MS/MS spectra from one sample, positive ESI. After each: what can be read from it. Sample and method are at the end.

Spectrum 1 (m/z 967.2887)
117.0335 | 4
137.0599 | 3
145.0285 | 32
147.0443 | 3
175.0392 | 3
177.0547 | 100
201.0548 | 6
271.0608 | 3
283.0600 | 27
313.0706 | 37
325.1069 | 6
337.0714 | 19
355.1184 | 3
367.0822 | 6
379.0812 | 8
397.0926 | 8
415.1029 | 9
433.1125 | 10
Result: No annotation. tR 160 s.

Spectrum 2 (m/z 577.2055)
188.8960 | 2
202.0599 | 10 <C10H11NaO3+•>
212.0294 | 3
275.0882 | 10 <C13H16NaO5+>
294.0862 | 12 <C16H15NaO4+•>
325.1044 | 100 <C17H18NaO5+>
332.1663 | 3
577.2043 | 17 <C30H34NaO10+ precursor>
Result: Likely formula C30H34O10 ([M+Na]+, ion C30H34NaO10+). (p = 0.95). tR 164 s.
Structure candidates for C30H34O10 [M+Na]+, most likely first: COC1=CC2(C=CC1=O)C(CO)C(c1ccc(O)c(OC)c1)OC2C(CO)Oc1ccc(C=CCO)cc1OC, p=12% | something else, p=88%

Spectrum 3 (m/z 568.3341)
81.0701 | 43 <C6H9+>
85.0286 | 54 <C4H5O2+>
95.0855 | 26 <C7H11+>
97.0284 | 38 <C5H5O2+>
105.0699 | 37 <C8H9+>
107.0855 | 31 <C8H11+>
109.1013 | 44 <C8H13+>
115.0389 | 27 <C5H7O3+>
119.0856 | 84 <C9H11+>
127.0390 | 34 <C6H7O3+>
127.1118 | 32 <C8H15O+>
133.1011 | 36 <C10H13+>
135.1168 | 100 <C10H15+>
143.1069 | 32 <C8H15O2+>
145.0495 | 37 <C6H9O4+>
147.1167 | 34 <C11H15+>
203.1797 | 92 <C15H23+>
221.1905 | 77 <C15H25O+>
Result: Likely formula C26H46O12 ([M+NH4]+, ion C26H50NO12+). (p = 0.98). tR 164 s.

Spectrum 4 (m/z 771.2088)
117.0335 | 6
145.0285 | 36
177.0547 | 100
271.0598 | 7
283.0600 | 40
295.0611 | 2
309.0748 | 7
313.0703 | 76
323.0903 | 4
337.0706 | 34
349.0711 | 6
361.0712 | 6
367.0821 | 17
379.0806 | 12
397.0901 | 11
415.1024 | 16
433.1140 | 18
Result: Not annotated. tR 167 s.

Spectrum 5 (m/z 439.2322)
158.0160 | 1
171.9777 | 1
191.1047 | 11 <C10H16NaO2+>
201.0372 | 3 <C6H10NaO6+>
203.0527 | 20 <C6H12NaO6+>
258.8042 | 1
259.1677 | 5 <C15H24NaO2+>
261.1823 | 14 <C15H26NaO2+>
267.3137 | 1
277.1408 | 7 <C14H22NaO4+>
339.1786 | 1 <C16H28NaO6+>
353.1576 | 1 <C16H26NaO7+>
361.9094 | 1
439.2314 | 100 <C21H36NaO8+ precursor>
Result: Likely formula C21H36O8 ([M+Na]+, ion C21H36NaO8+). (p = 0.96). tR 172 s.

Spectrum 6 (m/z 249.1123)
128.0625 | 2
129.0697 | 9 <C10H9+>
131.0856 | 10 <C10H11+>
143.0858 | 3
144.0573 | 2
157.0648 | 2 <C11H9O+>
159.0807 | 28 <C11H11O+>
161.0960 | 9 <C11H13O+>
171.0802 | 5 <C12H11O+>
173.0589 | 5
187.0755 | 21 <C12H11O2+>
189.0913 | 10 <C12H13O2+>
199.0755 | 2 <C13H11O2+>
203.0706 | 2
204.0792 | 12 <C12H12O3+•>
216.0784 | 2
231.1019 | 9 <C14H15O3+>
249.1122 | 100 <C14H17O4+ precursor>
Result: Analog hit: 1-[3-hydroxy-2-(2-hydroxypropan-2-yl)-2,3-dihydro-1-benzofuran-5-yl]ethanone | CC(=O)c1ccc2c(c1)C(O)C(C(C)(C)O)O2 | [M+H-H2O]+ | delta +30.0106 | +CH2O. 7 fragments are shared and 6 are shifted. That gives C14H17O4+. Treat the relationship as a lead only. tR 175 s.

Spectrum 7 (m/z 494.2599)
83.0495 | 4 <C5H7O+>
85.0286 | 98 <C4H5O2+>
91.0543 | 6 <C7H7+>
93.0700 | 72 <C7H9+>
97.0286 | 29 <C5H5O2+>
107.0855 | 100 <C8H11+>
109.0286 | 6 <C6H5O2+>
127.0388 | 34 <C6H7O3+>
135.1168 | 73 <C10H15+>
141.1278 | 5 <C9H17O+>
145.0495 | 56 <C6H9O4+>
163.0598 | 6 <C6H11O5+>
181.1224 | 5 <C11H17O2+>
252.2533 | 5
403.0060 | 5
441.5429 | 5
484.1412 | 6
Result: Likely formula C22H36O11 ([M+NH4]+, ion C22H40NO11+). (p = 0.99). tR 179 s.

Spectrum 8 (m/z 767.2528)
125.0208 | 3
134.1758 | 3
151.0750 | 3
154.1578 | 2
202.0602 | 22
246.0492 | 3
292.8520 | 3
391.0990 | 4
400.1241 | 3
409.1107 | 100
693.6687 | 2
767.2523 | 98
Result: Not annotated. tR 183 s.

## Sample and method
Organism: Cucumis melo
Instrument: Q Exactive
This injection: treatment: Pseudomonas 1606 and 3610 together; material: stem 5
Title: bacterized plants
